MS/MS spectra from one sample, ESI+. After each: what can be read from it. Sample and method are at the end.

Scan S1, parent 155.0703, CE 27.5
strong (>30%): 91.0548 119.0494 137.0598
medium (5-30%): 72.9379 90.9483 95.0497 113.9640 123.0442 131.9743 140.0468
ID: Likely formula C8H10O3 ([M+H]+, ion C8H11O3+).
Fragment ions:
  137.0598: C8H9O2+ (loss of H2O)
  123.0442: C7H7O2+ (loss of CH4O)
  119.0494: C8H7O+ (loss of 2 H2O)
  95.0497: C6H7O+ (loss of C2H4O2)
  91.0548: C7H7+ (loss of CH2O2 + H2O)

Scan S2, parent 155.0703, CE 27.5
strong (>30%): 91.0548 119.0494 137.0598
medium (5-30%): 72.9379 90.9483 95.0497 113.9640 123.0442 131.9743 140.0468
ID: Likely formula C8H10O3 ([M+H]+, ion C8H11O3+).
Fragment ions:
  137.0598: C8H9O2+ (loss of H2O)
  123.0442: C7H7O2+ (loss of CH4O)
  119.0494: C8H7O+ (loss of 2 H2O)
  95.0497: C6H7O+ (loss of C2H4O2)
  91.0548: C7H7+ (loss of CH2O2 + H2O)

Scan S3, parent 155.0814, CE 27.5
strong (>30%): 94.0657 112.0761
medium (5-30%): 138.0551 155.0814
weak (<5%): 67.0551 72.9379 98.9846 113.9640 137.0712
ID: Likely formula C7H10N2O2 ([M+H]+, ion C7H11N2O2+).
Fragment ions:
  155.0814: C7H11N2O2+ precursor
  138.0551: C7H8NO2+ (loss of NH3)
  112.0761: C6H10NO+ (loss of HNCO)
  94.0657: C6H8N+ (loss of CH3NO2)
  67.0551: C5H7+ (loss of C2H4N2O2)

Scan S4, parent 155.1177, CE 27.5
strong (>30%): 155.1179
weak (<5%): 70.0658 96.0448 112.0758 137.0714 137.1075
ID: Composition C8H15N2O+; not identified further.
Fragment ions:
  155.1179: C8H15N2O+ precursor
  137.1075: C8H13N2+ (loss of H2O)
  112.0758: C6H10NO+ (loss of C2H5N)
  96.0448: C5H6NO+ (loss of C3H9N)
  70.0658: C4H8N+ (loss of C4H7NO)

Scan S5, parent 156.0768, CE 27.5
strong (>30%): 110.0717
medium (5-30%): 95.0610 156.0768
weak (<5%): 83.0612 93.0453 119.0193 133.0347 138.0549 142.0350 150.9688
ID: C6H9N3O2, seen as [M+H]+. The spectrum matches histidine, NC(Cc1cnc[nH]1)C(=O)O (MSI level 2). (Organic acids and derivatives / Carboxylic acids and derivatives).
Fragment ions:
  156.0768: C6H10N3O2+ precursor
  110.0717: C5H8N3+ histidine immonium
  95.0610: C5H7N2+ (loss of CH3NO2)
  93.0453: C5H5N2+ (loss of CH5NO2)
  83.0612: C4H7N2+ from *Cc1cnc[nH]1

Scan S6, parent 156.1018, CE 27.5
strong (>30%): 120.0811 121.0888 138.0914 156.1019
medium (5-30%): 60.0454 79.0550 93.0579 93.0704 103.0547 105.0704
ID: Likely formula C8H13NO2 ([M+H]+, ion C8H14NO2+).
Fragment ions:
  156.1019: C8H14NO2+ precursor
  138.0914: C8H12NO+ (loss of H2O)
  121.0888: C8H11N+•
  120.0811: C8H10N+ (loss of 2 H2O)
  103.0547: C8H7+ (loss of 2 H2O + NH3)
  93.0704: C7H9+ (loss of CH5NO2)
  93.0579: C6H7N+•
  79.0550: C6H7+ (loss of C2H7NO2)
  60.0454: C2H6NO+ (loss of C6H8O)

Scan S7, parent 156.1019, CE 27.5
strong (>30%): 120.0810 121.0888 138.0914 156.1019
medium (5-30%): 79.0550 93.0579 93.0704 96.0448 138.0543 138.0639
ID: Likely formula C8H13NO2 ([M+H]+, ion C8H14NO2+).
Fragment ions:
  156.1019: C8H14NO2+ precursor
  138.0914: C8H12NO+ (loss of H2O)
  121.0888: C8H11N+•
  120.0810: C8H10N+ (loss of 2 H2O)
  96.0448: C5H6NO+ (loss of C3H8O)
  93.0704: C7H9+ (loss of CH5NO2)
  93.0579: C6H7N+•
  79.0550: C6H7+ (loss of C2H7NO2)

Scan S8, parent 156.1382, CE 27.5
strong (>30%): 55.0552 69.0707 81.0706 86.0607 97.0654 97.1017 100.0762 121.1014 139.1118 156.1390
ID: Composition C9H18NO+; not identified further.
Fragment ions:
  156.1390: C9H18NO+ precursor
  139.1118: C9H15O+ (loss of NH3)
  121.1014: C9H13+ (loss of H2O + NH3)
  100.0762: C5H10NO+ (loss of C4H8)
  97.1017: C7H13+ (loss of C2H5NO)
  97.0654: C6H9O+ (loss of C3H9N)
  86.0607: C4H8NO+ (loss of C5H10)
  81.0706: C6H9+ (loss of C3H9NO)
  69.0707: C5H9+ (loss of C4H9NO)
  55.0552: C4H7+

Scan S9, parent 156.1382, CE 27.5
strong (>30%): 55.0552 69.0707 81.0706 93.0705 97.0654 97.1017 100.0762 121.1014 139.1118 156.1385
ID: Composition C9H18NO+; not identified further.
Fragment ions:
  156.1385: C9H18NO+ precursor
  139.1118: C9H15O+ (loss of NH3)
  121.1014: C9H13+ (loss of H2O + NH3)
  100.0762: C5H10NO+ (loss of C4H8)
  97.1017: C7H13+ (loss of C2H5NO)
  97.0654: C6H9O+ (loss of C3H9N)
  93.0705: C7H9+ (loss of C2H9NO)
  81.0706: C6H9+ (loss of C3H9NO)
  69.0707: C5H9+ (loss of C4H9NO)
  55.0552: C4H7+

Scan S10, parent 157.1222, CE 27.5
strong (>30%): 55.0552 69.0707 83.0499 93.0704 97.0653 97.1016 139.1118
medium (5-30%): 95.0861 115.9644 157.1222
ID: Likely formula C9H16O2 ([M+H]+, ion C9H17O2+). Class: Lactones.
Fragment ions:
  157.1222: C9H17O2+ precursor
  139.1118: C9H15O+ (loss of H2O)
  97.1016: C7H13+ (loss of C2H4O2)
  97.0653: C6H9O+ (loss of C3H8O)
  95.0861: C7H11+ (loss of C2H6O2)
  93.0704: C7H9+ (loss of C2H8O2)
  83.0499: C5H7O+ (loss of C4H10O)
  69.0707: C5H9+ (loss of C4H8O2)
  55.0552: C4H7+
Ranked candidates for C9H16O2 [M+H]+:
  Delta-nonalactone, CCCCC1CCCC(=O)O1 (0.28)
  -Nonanolactone, CCCCCC1CCC(=O)O1 (0.14)
  3-Methyl-4-octanolide, CCCCC1OC(=O)CC1C (0.05)
  4-Hydroxynonenal, CCCCCC(O)C=CC=O (0.03)
  none of these (0.50)

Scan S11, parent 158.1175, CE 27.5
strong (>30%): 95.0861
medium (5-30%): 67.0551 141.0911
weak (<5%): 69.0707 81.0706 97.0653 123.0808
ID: Composition C8H16NO2+; not identified further.
Fragment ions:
  141.0911: C8H13O2+ (loss of NH3)
  95.0861: C7H11+ (loss of CH5NO2)
  69.0707: C5H9+ (loss of C3H7NO2)
  67.0551: C5H7+ (loss of C3H9NO2)

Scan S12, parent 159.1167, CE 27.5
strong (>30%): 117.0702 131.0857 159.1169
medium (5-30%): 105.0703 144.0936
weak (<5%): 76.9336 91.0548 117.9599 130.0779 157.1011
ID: Composition C12H15+; not identified further.
Fragment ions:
  159.1169: C12H15+ precursor
  144.0936: C11H12+•
  131.0857: C10H11+ (loss of C2H4)
  117.0702: C9H9+ (loss of C3H6)
  105.0703: C8H9+ (loss of C4H6)
  91.0548: C7H7+ (loss of C5H8)

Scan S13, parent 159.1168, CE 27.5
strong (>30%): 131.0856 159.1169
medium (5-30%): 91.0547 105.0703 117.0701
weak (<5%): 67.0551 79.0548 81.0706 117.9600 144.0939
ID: Composition C12H15+; not identified further.
Fragment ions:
  159.1169: C12H15+ precursor
  144.0939: C11H12+•
  131.0856: C10H11+ (loss of C2H4)
  117.0701: C9H9+ (loss of C3H6)
  105.0703: C8H9+ (loss of C4H6)
  91.0547: C7H7+ (loss of C5H8)
  81.0706: C6H9+ (loss of C6H6)
  79.0548: C6H7+ (loss of C6H8)
  67.0551: C5H7+ (loss of C7H8)

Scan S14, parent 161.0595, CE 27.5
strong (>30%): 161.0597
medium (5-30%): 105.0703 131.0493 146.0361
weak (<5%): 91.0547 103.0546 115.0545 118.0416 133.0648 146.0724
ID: Composition C10H9O2+; not identified further.
Fragment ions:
  161.0597: C10H9O2+ precursor
  146.0361: C9H6O2+•
  133.0648: C9H9O+ (loss of CO)
  131.0493: C9H7O+ (loss of CH2O)
  118.0416: C8H6O+•
  115.0545: C9H7+ (loss of CH2O2)
  105.0703: C8H9+ (loss of C2O2)
  103.0546: C8H7+ (loss of C2H2O2)
  91.0547: C7H7+ (loss of C3H2O2)

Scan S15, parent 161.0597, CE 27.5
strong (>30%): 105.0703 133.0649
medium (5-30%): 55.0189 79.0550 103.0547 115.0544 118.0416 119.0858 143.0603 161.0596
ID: Composition C10H9O2+; not identified further.
Fragment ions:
  161.0596: C10H9O2+ precursor
  133.0649: C9H9O+ (loss of CO)
  118.0416: C8H6O+•
  115.0544: C9H7+ (loss of CH2O2)
  105.0703: C8H9+ (loss of C2O2)
  103.0547: C8H7+ (loss of C2H2O2)
  79.0550: C6H7+ (loss of C4H2O2)

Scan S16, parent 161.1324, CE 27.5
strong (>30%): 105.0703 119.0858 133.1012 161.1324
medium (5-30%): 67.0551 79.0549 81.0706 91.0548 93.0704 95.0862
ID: Composition C12H17+; not identified further.
Fragment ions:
  161.1324: C12H17+ precursor
  133.1012: C10H13+ (loss of C2H4)
  119.0858: C9H11+ (loss of C3H6)
  105.0703: C8H9+ (loss of C4H8)
  95.0862: C7H11+ (loss of C5H6)
  93.0704: C7H9+ (loss of C5H8)
  91.0548: C7H7+ (loss of C5H10)
  81.0706: C6H9+ (loss of C6H8)
  79.0549: C6H7+ (loss of C6H10)
  67.0551: C5H7+ (loss of C7H10)

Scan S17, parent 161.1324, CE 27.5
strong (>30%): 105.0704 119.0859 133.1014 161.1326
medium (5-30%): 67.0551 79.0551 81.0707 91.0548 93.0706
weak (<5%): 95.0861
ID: Composition C12H17+; not identified further.
Fragment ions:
  161.1326: C12H17+ precursor
  133.1014: C10H13+ (loss of C2H4)
  119.0859: C9H11+ (loss of C3H6)
  105.0704: C8H9+ (loss of C4H8)
  95.0861: C7H11+ (loss of C5H6)
  93.0706: C7H9+ (loss of C5H8)
  91.0548: C7H7+ (loss of C5H10)
  81.0707: C6H9+ (loss of C6H8)
  79.0551: C6H7+ (loss of C6H10)
  67.0551: C5H7+ (loss of C7H10)

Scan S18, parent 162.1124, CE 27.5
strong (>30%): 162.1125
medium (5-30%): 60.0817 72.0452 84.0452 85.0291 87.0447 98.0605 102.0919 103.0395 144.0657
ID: Composition C7H16NO3+; not identified further.
Fragment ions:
  162.1125: C7H16NO3+ precursor
  103.0395: C4H7O3+ (loss of C3H9N)
  102.0919: C5H12NO+ (loss of C2H4O2)
  98.0605: C5H8NO+ (loss of C2H8O2)
  87.0447: C4H7O2+ (loss of C3H9NO)
  85.0291: C4H5O2+ (loss of C3H11NO)
  84.0452: C4H6NO+ (loss of C3H10O2)
  72.0452: C3H6NO+ (loss of C4H10O2)
  60.0817: C3H10N+

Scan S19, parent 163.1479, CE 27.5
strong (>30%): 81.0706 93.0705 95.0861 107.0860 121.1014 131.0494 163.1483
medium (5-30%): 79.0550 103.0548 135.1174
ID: Composition C12H19+; not identified further.
Fragment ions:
  163.1483: C12H19+ precursor
  135.1174: C10H15+ (loss of C2H4)
  121.1014: C9H13+ (loss of C3H6)
  107.0860: C8H11+ (loss of C4H8)
  95.0861: C7H11+ (loss of C5H8)
  93.0705: C7H9+ (loss of C5H10)
  81.0706: C6H9+ (loss of C6H10)
  79.0550: C6H7+ (loss of C6H12)

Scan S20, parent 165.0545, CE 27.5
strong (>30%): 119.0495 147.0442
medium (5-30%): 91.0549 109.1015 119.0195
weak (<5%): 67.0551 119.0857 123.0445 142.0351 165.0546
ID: Composition C9H9O3+; not identified further. Class: Cinnamic acids and derivatives.
Fragment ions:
  165.0546: C9H9O3+ precursor
  147.0442: C9H7O2+ (loss of H2O)
  123.0445: C7H7O2+ (loss of C2H2O)
  119.0495: C8H7O+ (loss of CH2O2)
  91.0549: C7H7+ (loss of C2H2O3)

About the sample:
Study organism: Coptis chinensis
Instrument: Q Exactive
Title: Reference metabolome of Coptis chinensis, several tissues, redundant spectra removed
